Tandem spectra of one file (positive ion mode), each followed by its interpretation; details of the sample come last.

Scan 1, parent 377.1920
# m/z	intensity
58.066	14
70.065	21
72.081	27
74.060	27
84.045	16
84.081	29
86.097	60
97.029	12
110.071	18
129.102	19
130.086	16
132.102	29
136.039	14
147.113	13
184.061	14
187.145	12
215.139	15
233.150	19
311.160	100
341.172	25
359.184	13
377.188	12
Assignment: Ion formula probably C16H29N2O8+. (p = 0.72). Retention time: 0.5 min.
Fragment ions: 341.172 = C16H25N2O6+ (loss of 2 H2O); 311.160 = C15H23N2O5+ (loss of CH6O3); 233.150 = C10H21N2O4+; 215.139 = C10H19N2O3+; 187.145 = C9H19N2O2+; 184.061 = C8H10NO4+; 147.113 = C6H15N2O2+; 136.039 = C7H6NO2+; 132.102 = C6H14NO2+; 130.086 = C6H12NO2+; 129.102 = C6H13N2O+; 97.029 = C5H5O2+; 86.097 = C5H12N+; 84.081 = C5H10N+; 84.045 = C4H6NO+; 74.060 = C3H8NO+; 72.081 = C4H10N+; 70.065 = C4H8N+; 58.066 = C3H8N+

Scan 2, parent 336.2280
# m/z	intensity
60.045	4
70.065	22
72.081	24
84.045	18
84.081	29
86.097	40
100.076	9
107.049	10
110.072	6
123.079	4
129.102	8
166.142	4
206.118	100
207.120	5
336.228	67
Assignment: Ion C18H30N3O3+, likely [M+H]+ of C18H29N3O3; structure open. (p = 0.76). Retention time: 1.2 min.
Chance of each structure for C18H29N3O3 [M+H]+: 0.15 CC(=O)NCCCCNCCCNC(=O)CCc1ccc(O)cc1 (in silico); 0.03 CC(=O)NCCCNCCCCNC(=O)CCc1ccc(O)cc1 (in silico); 0.82 other
Fragment ions: 336.228 = C18H30N3O3+ precursor; 206.118 = C12H16NO2+; 129.102 = C6H13N2O+; 110.072 = C5H8N3+; 107.049 = C7H7O+; 100.076 = C5H10NO+; 86.097 = C5H12N+; 84.081 = C5H10N+; 84.045 = C4H6NO+; 72.081 = C4H10N+; 70.065 = C4H8N+

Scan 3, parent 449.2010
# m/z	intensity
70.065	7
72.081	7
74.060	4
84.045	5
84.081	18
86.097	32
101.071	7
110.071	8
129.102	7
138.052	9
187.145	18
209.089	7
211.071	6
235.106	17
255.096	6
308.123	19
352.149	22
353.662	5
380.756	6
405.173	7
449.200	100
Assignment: Ion C19H30N4NaO7+, likely [M+Na]+ of C19H30N4O7; structure open. (p = 0.97). Retention time: 1.6 min.
Fragment ions: 449.200 = C19H30N4NaO7+ precursor; 352.149 = C14H23N3NaO6+ (loss of C5H7NO); 308.123 = C12H19N3NaO5+; 255.096 = C9H16N2NaO5+; 235.106 = C10H16N2NaO3+; 211.071 = C9H11N2O4+; 209.089 = C8H14N2NaO3+; 187.145 = C9H19N2O2+; 138.052 = C5H9NNaO2+; 129.102 = C6H13N2O+; 110.071 = C5H8N3+; 101.071 = C4H9N2O+; 86.097 = C5H12N+; 84.081 = C5H10N+; 84.045 = C4H6NO+; 74.060 = C3H8NO+; 72.081 = C4H10N+; 70.065 = C4H8N+

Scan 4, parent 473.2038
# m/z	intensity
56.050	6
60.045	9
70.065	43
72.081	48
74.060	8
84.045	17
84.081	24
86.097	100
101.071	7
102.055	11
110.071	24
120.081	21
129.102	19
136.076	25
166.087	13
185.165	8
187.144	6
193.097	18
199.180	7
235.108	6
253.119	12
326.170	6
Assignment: The ion is C23H29N4O7+. This ion alone may not settle the call. (p = 0.94). Retention time: 2.7 min.
Fragment ions: 253.119 = C12H17N2O4+; 235.108 = C12H15N2O3+; 199.180 = C11H23N2O+; 193.097 = C10H13N2O2+; 187.144 = C9H19N2O2+; 185.165 = C10H21N2O+; 166.087 = C9H12NO2+; 136.076 = C8H10NO+; 129.102 = C6H13N2O+; 120.081 = C8H10N+; 110.071 = C5H8N3+; 102.055 = C4H8NO2+; 101.071 = C4H9N2O+; 86.097 = C5H12N+; 84.081 = C5H10N+; 84.045 = C4H6NO+; 74.060 = C3H8NO+; 72.081 = C4H10N+; 70.065 = C4H8N+; 60.045 = C2H6NO+; 56.050 = C3H6N+

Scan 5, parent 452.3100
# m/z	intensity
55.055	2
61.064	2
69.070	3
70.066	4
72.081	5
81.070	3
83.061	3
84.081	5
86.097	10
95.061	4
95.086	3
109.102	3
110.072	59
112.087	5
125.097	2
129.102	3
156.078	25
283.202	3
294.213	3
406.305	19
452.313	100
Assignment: Ion C24H42N3O5+, likely [M+H]+ of C24H41N3O5; structure open. (p = 0.90). Retention time: 4.0 min.
Chance of each structure for C24H41N3O5 [M+H]+: 0.12 O=C(O)CCCCCCCCCCCCCCCCC(=O)NC(Cc1cnc[nH]1)C(=O)O (in silico); 0.04 O=C(CCCCCCCC1OC1CCCCCCCCO)NC(Cc1cnc[nH]1)C(=O)O (in silico); 0.84 other
Fragment ions: 452.313 = C24H42N3O5+ precursor; 406.305 = C23H40N3O3+ (loss of CH2O2); 283.202 = C15H27N2O3+; 156.078 = C6H10N3O2+; 129.102 = C6H13N2O+; 112.087 = C5H10N3+; 110.072 = C5H8N3+; 109.102 = C8H13+; 95.086 = C7H11+; 95.061 = C5H7N2+; 86.097 = C5H12N+; 84.081 = C5H10N+; 83.061 = C4H7N2+; 81.070 = C6H9+; 72.081 = C4H10N+; 70.066 = C4H8N+; 69.070 = C5H9+; 55.055 = C4H7+

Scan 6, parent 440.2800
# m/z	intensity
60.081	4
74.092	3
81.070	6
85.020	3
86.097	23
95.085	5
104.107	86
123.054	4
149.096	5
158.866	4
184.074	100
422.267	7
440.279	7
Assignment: Ion C27H38NO4+; neutral C27H37NO4, RDBE 10; structure open. Retention time: 5.0 min.
Fragment ions: 440.279 = C27H38NO4+ precursor; 184.074 = C9H12O4+•; 149.096 = C10H13O+; 104.107 = C5H14NO+; 95.085 = C7H11+; 86.097 = C5H12N+; 81.070 = C6H9+; 60.081 = C3H10N+

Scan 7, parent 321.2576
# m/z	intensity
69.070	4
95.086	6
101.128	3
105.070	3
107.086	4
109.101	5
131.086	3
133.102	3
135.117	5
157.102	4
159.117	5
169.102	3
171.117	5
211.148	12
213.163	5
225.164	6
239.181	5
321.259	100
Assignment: Ion formula probably C24H33+. (p = 0.68). Retention time: 5.3 min.
Fragment ions: 321.259 = C24H33+ precursor; 239.181 = C18H23+ (loss of C6H10); 225.164 = C17H21+ (loss of C7H12); 211.148 = C16H19+; 171.117 = C13H15+; 169.102 = C13H13+; 159.117 = C12H15+; 157.102 = C12H13+; 135.117 = C10H15+; 133.102 = C10H13+; 131.086 = C10H11+; 109.101 = C8H13+; 107.086 = C8H11+; 105.070 = C8H9+; 95.086 = C7H11+; 69.070 = C5H9+

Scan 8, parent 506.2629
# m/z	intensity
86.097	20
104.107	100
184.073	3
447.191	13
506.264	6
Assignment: C22H46NO7P, seen as [M+K]+: LPC 14:0. Retention time: 5.6 min.
Fragment ions: 506.264 = C22H46KNO7P+ precursor; 447.191 = C19H37KO7P+ (loss of C3H9N); 104.107 = C5H14NO+; 86.097 = C5H12N+

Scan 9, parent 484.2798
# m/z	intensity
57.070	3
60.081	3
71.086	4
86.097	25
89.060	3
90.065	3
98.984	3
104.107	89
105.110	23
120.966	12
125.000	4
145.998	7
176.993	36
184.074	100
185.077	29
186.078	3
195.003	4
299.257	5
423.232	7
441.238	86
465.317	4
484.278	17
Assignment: The ion is C23H44NNaO6P+. (p = 0.98). Retention time: 6.1 min.
Fragment ions: 484.278 = C23H44NNaO6P+ precursor; 441.238 = C21H39NaO6P+ (loss of C2H5N); 195.003 = C3H9NaO6P+; 176.993 = C3H7NaO5P+; 145.998 = C2H6NNaO3P+; 104.107 = C5H14NO+; 86.097 = C5H12N+

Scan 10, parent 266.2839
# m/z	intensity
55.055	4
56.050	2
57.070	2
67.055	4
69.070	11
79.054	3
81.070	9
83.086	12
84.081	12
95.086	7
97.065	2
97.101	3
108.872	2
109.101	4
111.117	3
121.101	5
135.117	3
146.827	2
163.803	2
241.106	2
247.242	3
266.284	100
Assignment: The ion is C18H36N+. Possibly formed in the source. (p = 1.00). Retention time: 6.4 min.
Fragment ions: 266.284 = C18H36N+ precursor; 135.117 = C10H15+; 121.101 = C9H13+; 111.117 = C8H15+; 109.101 = C8H13+; 97.101 = C7H13+; 95.086 = C7H11+; 84.081 = C5H10N+; 83.086 = C6H11+; 81.070 = C6H9+; 79.054 = C6H7+; 69.070 = C5H9+; 67.055 = C5H7+; 57.070 = C4H9+; 56.050 = C3H6N+; 55.055 = C4H7+

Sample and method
Source: Mus musculus
Acquired on: Q Exactive
Extract: methanol-water (1:1)
Method: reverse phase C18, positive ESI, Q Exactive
Material: colon
Dataset: ABX 3D Mouse Plates 1-16
Keywords: 3DMouse
